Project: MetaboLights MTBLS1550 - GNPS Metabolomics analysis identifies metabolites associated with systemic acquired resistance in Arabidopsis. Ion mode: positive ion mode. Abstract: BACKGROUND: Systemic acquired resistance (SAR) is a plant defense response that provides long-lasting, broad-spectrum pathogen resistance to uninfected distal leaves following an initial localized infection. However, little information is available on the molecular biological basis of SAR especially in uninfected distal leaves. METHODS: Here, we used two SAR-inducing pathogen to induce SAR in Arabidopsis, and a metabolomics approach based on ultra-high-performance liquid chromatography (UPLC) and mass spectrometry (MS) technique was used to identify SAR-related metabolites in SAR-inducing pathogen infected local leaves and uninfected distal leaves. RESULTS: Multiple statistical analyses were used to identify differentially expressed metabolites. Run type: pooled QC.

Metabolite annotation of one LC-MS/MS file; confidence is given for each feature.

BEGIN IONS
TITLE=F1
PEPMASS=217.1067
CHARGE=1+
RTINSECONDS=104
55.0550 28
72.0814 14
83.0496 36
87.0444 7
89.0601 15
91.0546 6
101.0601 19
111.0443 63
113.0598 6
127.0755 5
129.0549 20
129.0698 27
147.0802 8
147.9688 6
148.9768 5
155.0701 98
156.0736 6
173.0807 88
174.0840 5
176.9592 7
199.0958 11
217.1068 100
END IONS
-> The ion is C10H17O5+. Confidence 0.99.
Annotated peaks: m/z 55.0550 C4H7+ | m/z 83.0496 C5H7O+ | m/z 87.0444 C4H7O2+ | m/z 89.0601 C4H9O2+ | m/z 91.0546 C7H7+ | m/z 101.0601 C5H9O2+ | m/z 111.0443 C6H7O2+ | m/z 113.0598 C6H9O2+ | m/z 127.0755 C7H11O2+ (C3H6O3 lost) | m/z 129.0549 C6H9O3+ (C4H8O2 lost) | m/z 155.0701 C8H11O3+ (C2H6O2 lost) | m/z 173.0807 C8H13O4+ (C2H4O lost) | m/z 199.0958 C10H15O4+ (H2O lost) | m/z 217.1068 C10H17O5+ precursor

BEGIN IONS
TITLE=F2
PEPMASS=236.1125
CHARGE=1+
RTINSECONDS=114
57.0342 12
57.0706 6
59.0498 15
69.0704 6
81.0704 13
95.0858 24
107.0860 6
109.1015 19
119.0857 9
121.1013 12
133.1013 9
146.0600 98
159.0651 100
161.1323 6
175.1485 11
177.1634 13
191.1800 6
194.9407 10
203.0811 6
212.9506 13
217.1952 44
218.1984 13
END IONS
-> The ion is C9H18NO6+. Confidence 1.00.
Annotated peaks: m/z 57.0342 C3H5O+ | m/z 57.0706 C4H9+ | m/z 59.0498 C3H7O+ | m/z 69.0704 C5H9+ | m/z 81.0704 C6H9+ | m/z 95.0858 C7H11+ | m/z 107.0860 C8H11+ | m/z 109.1015 C8H13+ | m/z 159.0651 C7H11O4+ (C2H7NO2 lost)

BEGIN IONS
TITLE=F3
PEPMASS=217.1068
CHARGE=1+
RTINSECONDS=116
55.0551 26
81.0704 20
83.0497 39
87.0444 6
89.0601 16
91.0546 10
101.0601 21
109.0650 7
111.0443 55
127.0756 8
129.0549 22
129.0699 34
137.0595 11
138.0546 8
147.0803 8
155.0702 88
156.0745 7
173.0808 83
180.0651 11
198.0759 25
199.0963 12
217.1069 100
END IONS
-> The ion is C10H17O5+. Confidence 0.99.
Annotated peaks: m/z 55.0551 C4H7+ | m/z 81.0704 C6H9+ | m/z 83.0497 C5H7O+ | m/z 87.0444 C4H7O2+ | m/z 89.0601 C4H9O2+ | m/z 91.0546 C7H7+ | m/z 101.0601 C5H9O2+ | m/z 109.0650 C7H9O+ | m/z 111.0443 C6H7O2+ | m/z 127.0756 C7H11O2+ (C3H6O3 lost) | m/z 129.0549 C6H9O3+ (C4H8O2 lost) | m/z 137.0595 C8H9O2+ (C2H8O3 lost) | m/z 155.0702 C8H11O3+ (C2H6O2 lost) | m/z 173.0808 C8H13O4+ (C2H4O lost) | m/z 199.0963 C10H15O4+ (H2O lost) | m/z 217.1069 C10H17O5+ precursor

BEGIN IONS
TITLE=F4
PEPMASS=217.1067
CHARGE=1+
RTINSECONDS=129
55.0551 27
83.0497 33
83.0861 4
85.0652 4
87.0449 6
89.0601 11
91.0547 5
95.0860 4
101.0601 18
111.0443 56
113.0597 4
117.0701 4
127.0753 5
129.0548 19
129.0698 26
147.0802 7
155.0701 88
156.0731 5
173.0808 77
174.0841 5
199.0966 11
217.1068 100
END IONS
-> The ion is C10H17O5+. Confidence 0.99.
Annotated peaks: m/z 55.0551 C4H7+ | m/z 83.0497 C5H7O+ | m/z 83.0861 C6H11+ | m/z 85.0652 C5H9O+ | m/z 87.0449 C4H7O2+ | m/z 89.0601 C4H9O2+ | m/z 91.0547 C7H7+ | m/z 95.0860 C7H11+ | m/z 101.0601 C5H9O2+ | m/z 111.0443 C6H7O2+ | m/z 113.0597 C6H9O2+ | m/z 117.0701 C9H9+ | m/z 127.0753 C7H11O2+ (C3H6O3 lost) | m/z 129.0548 C6H9O3+ (C4H8O2 lost) | m/z 155.0701 C8H11O3+ (C2H6O2 lost) | m/z 173.0808 C8H13O4+ (C2H4O lost) | m/z 199.0966 C10H15O4+ (H2O lost) | m/z 217.1068 C10H17O5+ precursor

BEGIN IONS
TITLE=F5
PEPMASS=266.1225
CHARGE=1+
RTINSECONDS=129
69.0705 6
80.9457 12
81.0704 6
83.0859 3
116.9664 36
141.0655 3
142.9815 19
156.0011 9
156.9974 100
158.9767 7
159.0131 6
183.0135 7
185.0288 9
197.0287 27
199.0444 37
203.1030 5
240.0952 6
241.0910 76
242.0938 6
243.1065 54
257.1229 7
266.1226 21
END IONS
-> Unknown.

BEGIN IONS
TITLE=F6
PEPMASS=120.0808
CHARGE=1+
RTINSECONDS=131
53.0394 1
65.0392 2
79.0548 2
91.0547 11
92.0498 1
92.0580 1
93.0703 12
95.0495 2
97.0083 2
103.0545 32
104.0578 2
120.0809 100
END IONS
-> The ion is C8H10N+. Confidence 1.00.
Annotated peaks: m/z 65.0392 C5H5+ (C3H5N lost) | m/z 79.0548 C6H7+ (C2H3N lost) | m/z 91.0547 C7H7+ (CH3N lost) | m/z 93.0703 C7H9+ (HCN lost) | m/z 103.0545 C8H7+ (NH3 lost) | m/z 120.0809 C8H10N+ precursor

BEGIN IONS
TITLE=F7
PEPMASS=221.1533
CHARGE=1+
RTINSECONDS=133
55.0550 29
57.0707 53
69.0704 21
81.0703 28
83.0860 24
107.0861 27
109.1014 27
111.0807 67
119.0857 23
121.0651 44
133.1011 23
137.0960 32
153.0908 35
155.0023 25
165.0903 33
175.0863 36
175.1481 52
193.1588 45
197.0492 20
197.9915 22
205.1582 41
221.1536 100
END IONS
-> The ion is C14H21O2+. Confidence 1.00.
Annotated peaks: m/z 55.0550 C4H7+ | m/z 57.0707 C4H9+ | m/z 69.0704 C5H9+ | m/z 81.0703 C6H9+ | m/z 83.0860 C6H11+ | m/z 107.0861 C8H11+ | m/z 109.1014 C8H13+ | m/z 111.0807 C7H11O+ | m/z 119.0857 C9H11+ | m/z 121.0651 C8H9O+ | m/z 133.1011 C10H13+ (C4H8O2 lost) | m/z 137.0960 C9H13O+ (C5H8O lost) | m/z 153.0908 C9H13O2+ (C5H8 lost) | m/z 165.0903 C10H13O2+ (C4H8 lost) | m/z 175.1481 C13H19+ (CH2O2 lost) | m/z 193.1588 C13H21O+ (CO lost) | m/z 221.1536 C14H21O2+ precursor

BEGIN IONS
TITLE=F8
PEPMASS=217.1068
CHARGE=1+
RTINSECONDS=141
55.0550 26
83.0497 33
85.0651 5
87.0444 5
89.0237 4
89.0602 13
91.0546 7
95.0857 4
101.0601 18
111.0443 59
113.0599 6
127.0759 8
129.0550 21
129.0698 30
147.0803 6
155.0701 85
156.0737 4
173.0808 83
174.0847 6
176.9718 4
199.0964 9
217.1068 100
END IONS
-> The ion is C10H17O5+. Confidence 0.99.
Annotated peaks: m/z 55.0550 C4H7+ | m/z 83.0497 C5H7O+ | m/z 85.0651 C5H9O+ | m/z 87.0444 C4H7O2+ | m/z 89.0237 C3H5O3+ | m/z 89.0602 C4H9O2+ | m/z 91.0546 C7H7+ | m/z 95.0857 C7H11+ | m/z 101.0601 C5H9O2+ | m/z 111.0443 C6H7O2+ | m/z 113.0599 C6H9O2+ | m/z 127.0759 C7H11O2+ (C3H6O3 lost) | m/z 129.0550 C6H9O3+ (C4H8O2 lost) | m/z 155.0701 C8H11O3+ (C2H6O2 lost) | m/z 173.0808 C8H13O4+ (C2H4O lost) | m/z 199.0964 C10H15O4+ (H2O lost) | m/z 217.1068 C10H17O5+ precursor

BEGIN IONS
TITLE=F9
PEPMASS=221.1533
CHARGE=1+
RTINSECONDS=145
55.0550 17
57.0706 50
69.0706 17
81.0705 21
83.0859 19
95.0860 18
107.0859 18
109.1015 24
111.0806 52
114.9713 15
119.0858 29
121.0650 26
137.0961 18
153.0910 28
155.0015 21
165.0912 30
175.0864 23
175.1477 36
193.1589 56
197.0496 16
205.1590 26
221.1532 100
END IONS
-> The ion is C14H21O2+. Confidence 1.00.
Annotated peaks: m/z 55.0550 C4H7+ | m/z 57.0706 C4H9+ | m/z 69.0706 C5H9+ | m/z 81.0705 C6H9+ | m/z 83.0859 C6H11+ | m/z 95.0860 C7H11+ | m/z 107.0859 C8H11+ | m/z 109.1015 C8H13+ | m/z 111.0806 C7H11O+ | m/z 119.0858 C9H11+ | m/z 121.0650 C8H9O+ | m/z 137.0961 C9H13O+ (C5H8O lost) | m/z 153.0910 C9H13O2+ (C5H8 lost) | m/z 165.0912 C10H13O2+ (C4H8 lost) | m/z 175.1477 C13H19+ (CH2O2 lost) | m/z 193.1589 C13H21O+ (CO lost) | m/z 221.1532 C14H21O2+ precursor

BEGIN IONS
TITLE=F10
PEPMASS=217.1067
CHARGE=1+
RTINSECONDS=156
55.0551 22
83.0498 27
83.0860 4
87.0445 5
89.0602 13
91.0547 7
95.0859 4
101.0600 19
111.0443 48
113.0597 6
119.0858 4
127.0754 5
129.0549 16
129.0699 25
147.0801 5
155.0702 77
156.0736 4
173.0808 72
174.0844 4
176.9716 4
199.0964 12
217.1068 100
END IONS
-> The ion is C10H17O5+. Confidence 0.99.
Annotated peaks: m/z 55.0551 C4H7+ | m/z 83.0498 C5H7O+ | m/z 83.0860 C6H11+ | m/z 87.0445 C4H7O2+ | m/z 89.0602 C4H9O2+ | m/z 91.0547 C7H7+ | m/z 95.0859 C7H11+ | m/z 101.0600 C5H9O2+ | m/z 111.0443 C6H7O2+ | m/z 113.0597 C6H9O2+ | m/z 119.0858 C9H11+ (CH6O5 lost) | m/z 127.0754 C7H11O2+ (C3H6O3 lost) | m/z 129.0549 C6H9O3+ (C4H8O2 lost) | m/z 155.0702 C8H11O3+ (C2H6O2 lost) | m/z 173.0808 C8H13O4+ (C2H4O lost) | m/z 199.0964 C10H15O4+ (H2O lost) | m/z 217.1068 C10H17O5+ precursor

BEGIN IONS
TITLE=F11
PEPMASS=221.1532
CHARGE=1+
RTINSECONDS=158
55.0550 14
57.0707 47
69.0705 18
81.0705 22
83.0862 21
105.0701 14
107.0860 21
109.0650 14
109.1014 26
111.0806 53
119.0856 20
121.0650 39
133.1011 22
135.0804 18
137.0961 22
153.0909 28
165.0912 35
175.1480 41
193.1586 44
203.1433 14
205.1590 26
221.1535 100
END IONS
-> The ion is C14H21O2+. Confidence 1.00.
Annotated peaks: m/z 55.0550 C4H7+ | m/z 57.0707 C4H9+ | m/z 69.0705 C5H9+ | m/z 81.0705 C6H9+ | m/z 83.0862 C6H11+ | m/z 105.0701 C8H9+ | m/z 107.0860 C8H11+ | m/z 109.0650 C7H9O+ | m/z 109.1014 C8H13+ | m/z 111.0806 C7H11O+ | m/z 119.0856 C9H11+ | m/z 121.0650 C8H9O+ | m/z 133.1011 C10H13+ (C4H8O2 lost) | m/z 135.0804 C9H11O+ (C5H10O lost) | m/z 137.0961 C9H13O+ (C5H8O lost) | m/z 153.0909 C9H13O2+ (C5H8 lost) | m/z 165.0912 C10H13O2+ (C4H8 lost) | m/z 175.1480 C13H19+ (CH2O2 lost) | m/z 193.1586 C13H21O+ (CO lost) | m/z 203.1433 C14H19O+ (H2O lost) | m/z 221.1535 C14H21O2+ precursor

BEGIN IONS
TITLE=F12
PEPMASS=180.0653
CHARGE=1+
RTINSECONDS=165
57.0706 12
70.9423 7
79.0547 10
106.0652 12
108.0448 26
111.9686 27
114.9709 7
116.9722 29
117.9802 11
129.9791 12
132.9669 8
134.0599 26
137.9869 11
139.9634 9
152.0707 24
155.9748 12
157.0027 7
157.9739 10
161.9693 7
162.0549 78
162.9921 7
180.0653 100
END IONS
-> The ion is C9H10NO3+. Possibly formed in the source. Confidence 0.99.
Annotated peaks: m/z 79.0547 C6H7+ | m/z 106.0652 C7H8N+ (C2H2O3 lost) | m/z 108.0448 C6H6NO+ (C3H4O2 lost) | m/z 134.0599 C8H8NO+ (CH2O2 lost) | m/z 152.0707 C8H10NO2+ (CO lost) | m/z 162.0549 C9H8NO2+ (H2O lost) | m/z 180.0653 C9H10NO3+ precursor
